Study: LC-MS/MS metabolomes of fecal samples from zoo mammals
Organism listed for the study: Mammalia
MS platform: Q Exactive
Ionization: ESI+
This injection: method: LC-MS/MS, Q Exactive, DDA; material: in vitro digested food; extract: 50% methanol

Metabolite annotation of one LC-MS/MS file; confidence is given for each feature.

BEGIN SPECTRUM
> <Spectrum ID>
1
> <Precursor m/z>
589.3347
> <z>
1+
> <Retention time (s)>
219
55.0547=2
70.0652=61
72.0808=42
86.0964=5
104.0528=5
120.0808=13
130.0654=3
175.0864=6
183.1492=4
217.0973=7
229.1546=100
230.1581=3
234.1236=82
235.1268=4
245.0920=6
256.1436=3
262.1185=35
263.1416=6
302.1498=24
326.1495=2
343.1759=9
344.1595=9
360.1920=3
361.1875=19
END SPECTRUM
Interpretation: Composition C29H45N6O7+; not identified further. This ion alone may not settle the call. (p = 0.90).
Peak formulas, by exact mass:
70.0652: C4H8N+
72.0808: C4H10N+
86.0964: C5H12N+
120.0808: C8H10N+
175.0864: C10H11N2O+
183.1492: C10H19N2O+
217.0973: C12H13N2O2+
229.1546: C11H21N2O3+
234.1236: C12H16N3O2+
245.0920: C13H13N2O3+
262.1185: C13H16N3O3+
302.1498: C16H20N3O3+
344.1595: C18H22N3O4+
361.1875: C18H25N4O4+

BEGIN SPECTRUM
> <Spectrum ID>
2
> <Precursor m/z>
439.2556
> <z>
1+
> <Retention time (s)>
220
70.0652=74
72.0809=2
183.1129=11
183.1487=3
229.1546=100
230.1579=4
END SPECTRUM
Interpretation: Ion C21H35N4O6+, likely [M+H]+ of C21H34N4O6; structure open. (p = 0.95).
Peak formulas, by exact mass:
70.0652: C4H8N+
183.1129: C9H15N2O2+
229.1546: C11H21N2O3+

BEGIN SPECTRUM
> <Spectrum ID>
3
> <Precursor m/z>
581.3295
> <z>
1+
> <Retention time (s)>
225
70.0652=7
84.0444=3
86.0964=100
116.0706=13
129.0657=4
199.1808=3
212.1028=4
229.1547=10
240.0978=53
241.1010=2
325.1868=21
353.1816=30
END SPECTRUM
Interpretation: Ion C27H45N6O8+, likely [M+H]+ of C27H44N6O8; structure open. Likely class: Polypeptides. (p = 1.00).
Peak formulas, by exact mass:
70.0652: C4H8N+
86.0964: C5H12N+
116.0706: C5H10NO2+
129.0657: C5H9N2O2+
212.1028: C9H14N3O3+
229.1547: C11H21N2O3+
240.0978: C10H14N3O4+
325.1868: C15H25N4O4+
353.1816: C16H25N4O5+

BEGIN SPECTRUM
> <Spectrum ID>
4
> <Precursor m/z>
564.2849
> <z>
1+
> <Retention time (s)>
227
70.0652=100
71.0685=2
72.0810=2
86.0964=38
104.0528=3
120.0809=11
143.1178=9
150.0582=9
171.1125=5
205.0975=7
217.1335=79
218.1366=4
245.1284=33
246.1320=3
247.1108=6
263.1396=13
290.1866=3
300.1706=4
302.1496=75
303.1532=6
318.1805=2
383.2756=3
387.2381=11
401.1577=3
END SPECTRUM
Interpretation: Ion C27H42N5O6S+, likely [M+H]+ of C27H41N5O6S; structure open. Likely class: Polypeptides. (p = 0.98).
Possible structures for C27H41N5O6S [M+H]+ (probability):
CCC(C)C(NC(=O)CNC(=O)C(Cc1ccccc1)NC(=O)C1CCCN1)C(=O)NC(CCSC)C(=O)O (in silico), p=0.07
CSCCC(NC(=O)C(CC(C)C)NC(=O)CNC(=O)C(Cc1ccccc1)NC(=O)C1CCCN1)C(=O)O (in silico), p=0.06
not listed, p=0.87
Peak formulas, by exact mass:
70.0652: C4H8N+
86.0964: C5H12N+
120.0809: C8H10N+
143.1178: C7H15N2O+
150.0582: C5H12NO2S+
171.1125: C8H15N2O2+
205.0975: C11H13N2O2+
217.1335: C13H17N2O+
245.1284: C14H17N2O2+
263.1396: C14H19N2O3+
387.2381: C21H31N4O3+

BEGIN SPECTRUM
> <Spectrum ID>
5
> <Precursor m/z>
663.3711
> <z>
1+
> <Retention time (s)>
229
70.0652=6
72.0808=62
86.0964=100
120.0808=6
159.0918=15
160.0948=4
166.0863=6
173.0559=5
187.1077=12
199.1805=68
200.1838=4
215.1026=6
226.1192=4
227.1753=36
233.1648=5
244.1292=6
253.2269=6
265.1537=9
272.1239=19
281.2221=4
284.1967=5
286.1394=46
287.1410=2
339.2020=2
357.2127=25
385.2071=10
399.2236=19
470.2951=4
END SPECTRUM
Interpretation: Ion C32H51N6O9+, likely [M+H]+ of C32H50N6O9; structure open. (p = 0.97).
Peak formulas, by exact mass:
70.0652: C4H8N+
72.0808: C4H10N+
86.0964: C5H12N+
120.0808: C8H10N+
159.0918: C10H11N2+
166.0863: C9H12NO2+
173.0559: C6H9N2O4+
187.1077: C8H15N2O3+
199.1805: C11H23N2O+
215.1026: C9H15N2O4+
227.1753: C12H23N2O2+
233.1648: C14H21N2O+
244.1292: C10H18N3O4+
253.2269: C15H29N2O+
265.1537: C14H21N2O3+
272.1239: C11H18N3O5+
284.1967: C14H26N3O3+
286.1394: C12H20N3O5+
385.2071: C17H29N4O6+
399.2236: C18H31N4O6+

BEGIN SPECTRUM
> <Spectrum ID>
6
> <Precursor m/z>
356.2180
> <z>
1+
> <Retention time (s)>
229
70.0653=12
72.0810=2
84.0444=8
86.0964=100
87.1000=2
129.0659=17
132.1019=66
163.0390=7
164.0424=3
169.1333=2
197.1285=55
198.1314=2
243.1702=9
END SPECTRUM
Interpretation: Composition C17H30N3O5+; not identified further. (p = 1.00).
Peak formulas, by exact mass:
70.0653: C4H8N+
84.0444: C4H6NO+
86.0964: C5H12N+
129.0659: C5H9N2O2+
132.1019: C6H14NO2+
163.0390: C9H7O3+
197.1285: C10H17N2O2+
243.1702: C12H23N2O3+

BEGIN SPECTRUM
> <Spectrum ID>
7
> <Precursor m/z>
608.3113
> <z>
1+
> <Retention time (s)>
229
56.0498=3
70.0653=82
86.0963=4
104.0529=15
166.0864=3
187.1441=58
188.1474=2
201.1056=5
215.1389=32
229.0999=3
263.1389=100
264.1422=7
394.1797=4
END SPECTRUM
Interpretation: Ion C29H46N5O7S+, likely [M+H]+ of C29H45N5O7S; structure open. (p = 0.99).
Possible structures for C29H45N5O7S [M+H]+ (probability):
CCC(C)C(NC(=O)C(N)C(C)O)C(=O)NC(CCSC)C(=O)N1CCCC1C(=O)NC(Cc1ccccc1)C(=O)O (in silico), p=0.12
not listed, p=0.88
Peak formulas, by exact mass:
70.0653: C4H8N+
86.0963: C5H12N+
104.0529: C4H10NS+
187.1441: C9H19N2O2+
201.1056: C9H17N2OS+
215.1389: C10H19N2O3+
263.1389: C14H19N2O3+

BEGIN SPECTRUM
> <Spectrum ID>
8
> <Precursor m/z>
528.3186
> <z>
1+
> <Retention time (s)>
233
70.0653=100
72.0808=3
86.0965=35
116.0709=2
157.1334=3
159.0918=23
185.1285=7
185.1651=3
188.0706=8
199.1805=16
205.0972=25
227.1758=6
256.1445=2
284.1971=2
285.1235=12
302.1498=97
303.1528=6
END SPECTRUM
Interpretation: Ion C28H42N5O5+, likely [M+H]+ of C28H41N5O5; structure open. (p = 0.98).
Possible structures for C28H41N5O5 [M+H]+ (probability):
CCC(C)C(NC(=O)C(N)CC(C)C)C(=O)N1CCCC1C(=O)NC(Cc1c[nH]c2ccccc12)C(=O)O (in silico), p=0.07
CCC(C)C(N)C(=O)NC(C(=O)N1CCCC1C(=O)NC(Cc1c[nH]c2ccccc12)C(=O)O)C(C)CC (in silico), p=0.04
not listed, p=0.89
Peak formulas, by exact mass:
70.0653: C4H8N+
86.0965: C5H12N+
159.0918: C10H11N2+
185.1285: C9H17N2O2+
188.0706: C11H10NO2+
199.1805: C11H23N2O+
205.0972: C11H13N2O2+
227.1758: C12H23N2O2+
285.1235: C16H17N2O3+
302.1498: C16H20N3O3+

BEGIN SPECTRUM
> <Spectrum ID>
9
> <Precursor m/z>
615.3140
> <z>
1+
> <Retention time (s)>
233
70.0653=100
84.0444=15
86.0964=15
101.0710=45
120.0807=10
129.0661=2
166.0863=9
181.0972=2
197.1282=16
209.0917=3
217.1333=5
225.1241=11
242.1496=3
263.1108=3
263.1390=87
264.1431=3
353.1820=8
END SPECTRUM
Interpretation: Ion C30H43N6O8+, likely [M+H]+ of C30H42N6O8; structure open. (p = 0.97).
Peak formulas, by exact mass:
70.0653: C4H8N+
84.0444: C4H6NO+
86.0964: C5H12N+
101.0710: C4H9N2O+
120.0807: C8H10N+
166.0863: C9H12NO2+
197.1282: C10H17N2O2+
217.1333: C13H17N2O+
225.1241: C11H17N2O3+
263.1390: C14H19N2O3+
353.1820: C16H25N4O5+

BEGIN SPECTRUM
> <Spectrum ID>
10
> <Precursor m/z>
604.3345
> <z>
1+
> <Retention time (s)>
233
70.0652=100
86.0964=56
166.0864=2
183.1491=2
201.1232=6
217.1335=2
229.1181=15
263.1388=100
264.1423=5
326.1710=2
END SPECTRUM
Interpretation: Composition C30H46N5O8+; not identified further. Likely class: Polypeptides. (p = 1.00).
Peak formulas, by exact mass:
70.0652: C4H8N+
86.0964: C5H12N+
201.1232: C9H17N2O3+
229.1181: C10H17N2O4+
263.1388: C14H19N2O3+

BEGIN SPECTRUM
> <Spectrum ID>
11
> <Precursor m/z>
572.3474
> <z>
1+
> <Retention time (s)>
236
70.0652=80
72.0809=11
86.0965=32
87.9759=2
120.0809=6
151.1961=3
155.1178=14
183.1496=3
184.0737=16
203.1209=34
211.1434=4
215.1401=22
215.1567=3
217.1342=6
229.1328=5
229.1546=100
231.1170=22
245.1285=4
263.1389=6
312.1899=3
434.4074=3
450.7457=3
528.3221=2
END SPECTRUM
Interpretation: Ion C27H50N5O6S+, likely [M+H]+ of C27H49N5O6S; structure open. (p = 0.96).
Peak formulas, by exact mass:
70.0652: C4H8N+
72.0809: C4H10N+
86.0965: C5H12N+
120.0809: C8H10N+
155.1178: C8H15N2O+
203.1209: C9H19N2OS+
211.1434: C11H19N2O2+
217.1342: C13H17N2O+
229.1328: C14H17N2O+
229.1546: C11H21N2O3+
245.1285: C14H17N2O2+
263.1389: C14H19N2O3+

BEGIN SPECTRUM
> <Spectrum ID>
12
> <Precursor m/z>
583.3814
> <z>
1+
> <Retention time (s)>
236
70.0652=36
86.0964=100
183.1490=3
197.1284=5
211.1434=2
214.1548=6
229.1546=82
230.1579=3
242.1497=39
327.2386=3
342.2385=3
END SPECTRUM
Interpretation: Composition C28H51N6O7+; not identified further. Likely class: Polypeptides. (p = 0.99).
Peak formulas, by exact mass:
70.0652: C4H8N+
86.0964: C5H12N+
197.1284: C10H17N2O2+
214.1548: C10H20N3O2+
229.1546: C11H21N2O3+
242.1497: C11H20N3O3+

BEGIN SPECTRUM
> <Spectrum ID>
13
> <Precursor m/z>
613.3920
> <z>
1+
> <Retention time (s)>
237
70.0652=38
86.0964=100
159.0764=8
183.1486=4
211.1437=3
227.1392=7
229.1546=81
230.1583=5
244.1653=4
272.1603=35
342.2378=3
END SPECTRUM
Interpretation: Ion C29H53N6O8+, likely [M+H]+ of C29H52N6O8; structure open. Likely class: Polypeptides. (p = 0.99).
Peak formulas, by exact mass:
70.0652: C4H8N+
86.0964: C5H12N+
159.0764: C6H11N2O3+
227.1392: C11H19N2O3+
229.1546: C11H21N2O3+
272.1603: C12H22N3O4+

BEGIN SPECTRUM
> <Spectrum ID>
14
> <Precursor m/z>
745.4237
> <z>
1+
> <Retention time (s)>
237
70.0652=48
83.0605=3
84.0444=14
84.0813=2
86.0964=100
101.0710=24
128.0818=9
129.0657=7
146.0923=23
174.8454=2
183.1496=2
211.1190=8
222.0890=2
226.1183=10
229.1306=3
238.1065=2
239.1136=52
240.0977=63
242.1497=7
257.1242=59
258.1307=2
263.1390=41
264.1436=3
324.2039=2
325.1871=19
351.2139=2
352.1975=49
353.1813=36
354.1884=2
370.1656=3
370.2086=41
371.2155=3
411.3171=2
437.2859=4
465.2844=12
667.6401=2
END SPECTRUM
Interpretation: Ion C36H57N8O9+, likely [M+H]+ of C36H56N8O9; structure open. Likely class: Polypeptides. (p = 0.97).
Peak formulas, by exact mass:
70.0652: C4H8N+
84.0444: C4H6NO+
86.0964: C5H12N+
101.0710: C4H9N2O+
128.0818: C5H10N3O+
129.0657: C5H9N2O2+
146.0923: C5H12N3O2+
211.1190: C9H15N4O2+
226.1183: C10H16N3O3+
239.1136: C10H15N4O3+
240.0977: C10H14N3O4+
242.1497: C11H20N3O3+
257.1242: C10H17N4O4+
263.1390: C14H19N2O3+
325.1871: C15H25N4O4+
370.2086: C16H28N5O5+

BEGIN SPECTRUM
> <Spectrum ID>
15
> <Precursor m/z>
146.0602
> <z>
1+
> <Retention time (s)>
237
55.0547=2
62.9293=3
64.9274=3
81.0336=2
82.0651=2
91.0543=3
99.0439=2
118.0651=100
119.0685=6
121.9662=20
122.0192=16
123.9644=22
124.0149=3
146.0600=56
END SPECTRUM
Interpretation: Composition C9H8NO+; not identified further. Likely class: Indoles and derivatives. (p = 1.00).
Peak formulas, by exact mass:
118.0651: C8H8N+ loss of CO
146.0600: C9H8NO+ (precursor)

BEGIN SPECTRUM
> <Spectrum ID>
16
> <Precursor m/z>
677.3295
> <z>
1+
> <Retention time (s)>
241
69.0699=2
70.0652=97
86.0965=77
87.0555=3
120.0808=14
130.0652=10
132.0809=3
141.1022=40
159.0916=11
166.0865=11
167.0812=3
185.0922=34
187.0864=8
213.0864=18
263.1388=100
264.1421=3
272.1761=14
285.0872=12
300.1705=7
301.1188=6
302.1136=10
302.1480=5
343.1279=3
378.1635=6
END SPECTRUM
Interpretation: Ion C35H45N6O8+, likely [M+H]+ of C35H44N6O8; structure open. Likely class: Polypeptides. (p = 0.99).
Peak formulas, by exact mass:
70.0652: C4H8N+
86.0965: C5H12N+
120.0808: C8H10N+
130.0652: C9H8N+
141.1022: C7H13N2O+
159.0916: C10H11N2+
166.0865: C9H12NO2+
185.0922: C8H13N2O3+
187.0864: C11H11N2O+
213.0864: C9H13N2O4+
263.1388: C14H19N2O3+
272.1761: C16H22N3O+
285.0872: C15H13N2O4+
300.1705: C17H22N3O2+
302.1136: C15H16N3O4+

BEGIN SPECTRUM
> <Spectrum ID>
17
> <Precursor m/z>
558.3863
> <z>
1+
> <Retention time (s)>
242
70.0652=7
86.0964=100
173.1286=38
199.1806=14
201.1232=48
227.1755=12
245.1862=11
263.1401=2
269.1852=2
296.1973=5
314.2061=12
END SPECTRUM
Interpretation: Ion C27H52N5O7+, likely [M+H]+ of C27H51N5O7; structure open. (p = 0.94).
Peak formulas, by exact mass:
70.0652: C4H8N+
86.0964: C5H12N+
173.1286: C8H17N2O2+
199.1806: C11H23N2O+
201.1232: C9H17N2O3+
227.1755: C12H23N2O2+
245.1862: C12H25N2O3+
296.1973: C15H26N3O3+

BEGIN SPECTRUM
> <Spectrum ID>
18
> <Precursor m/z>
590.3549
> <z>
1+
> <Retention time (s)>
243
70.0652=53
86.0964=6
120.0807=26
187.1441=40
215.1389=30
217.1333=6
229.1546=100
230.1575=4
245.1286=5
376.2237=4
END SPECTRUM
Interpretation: Ion C30H48N5O7+, likely [M+H]+ of C30H47N5O7; structure open. Likely class: Polypeptides. (p = 0.99).
Peak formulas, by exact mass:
70.0652: C4H8N+
86.0964: C5H12N+
120.0807: C8H10N+
187.1441: C9H19N2O2+
215.1389: C10H19N2O3+
217.1333: C13H17N2O+
229.1546: C11H21N2O3+
245.1286: C14H17N2O2+
